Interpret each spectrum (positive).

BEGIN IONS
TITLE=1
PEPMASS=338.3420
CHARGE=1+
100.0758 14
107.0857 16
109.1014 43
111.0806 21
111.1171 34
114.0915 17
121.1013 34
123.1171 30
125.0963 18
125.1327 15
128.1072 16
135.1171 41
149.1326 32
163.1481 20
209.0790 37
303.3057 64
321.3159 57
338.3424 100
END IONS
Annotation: Level 3: C22H43NO | [M+H]+ | FA 22:1 amide or isomer. Double-bond position and branching are not determined. RT = 8.3 min.
Peak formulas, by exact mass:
100.0758 C5H10NO+
107.0857 C8H11+
109.1014 C8H13+
111.1171 C8H15+
114.0915 C6H12NO+
121.1013 C9H13+
123.1171 C9H15+
125.0963 C8H13O+
128.1072 C7H14NO+
135.1171 C10H15+
149.1326 C11H17+
163.1481 C12H19+
303.3057 C22H39+
321.3159 C22H41O+
338.3424 C22H44NO+ precursor

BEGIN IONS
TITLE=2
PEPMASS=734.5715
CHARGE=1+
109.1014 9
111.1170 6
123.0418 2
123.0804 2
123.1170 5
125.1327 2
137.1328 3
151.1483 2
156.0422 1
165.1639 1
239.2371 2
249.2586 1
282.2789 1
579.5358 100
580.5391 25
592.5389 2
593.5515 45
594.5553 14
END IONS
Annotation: Fragments are those of a phosphatidylethanolamine. Mass fits PE 35:0, C40H80NO8P, as [M+H]+. Only the total of carbons and double bonds is known. RT = 8.4 min.
Peak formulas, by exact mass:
109.1014 C8H13+
111.1170 C8H15+
123.1170 C9H15+
579.5358 C37H71O4+
593.5515 C38H73O4+

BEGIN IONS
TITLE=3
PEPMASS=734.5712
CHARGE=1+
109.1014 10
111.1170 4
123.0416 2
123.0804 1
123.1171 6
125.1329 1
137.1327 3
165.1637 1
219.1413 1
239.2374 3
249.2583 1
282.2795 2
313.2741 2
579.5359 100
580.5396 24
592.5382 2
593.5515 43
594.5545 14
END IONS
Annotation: phosphatidylethanolamine; PE 35:0; C40H80NO8P; [M+H]+. RT = 8.5 min.
Peak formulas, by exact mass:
109.1014 C8H13+
111.1170 C8H15+
123.1171 C9H15+
579.5359 C37H71O4+
593.5515 C38H73O4+

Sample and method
Species: Streptomyces sp.
Mass spectrometer: Q Exactive
This injection: extract: methanol; time: 14 days; material: culture extract; medium: ISP-2 agar; method: C18 reversed phase, positive mode DDA, Q Exactive
Data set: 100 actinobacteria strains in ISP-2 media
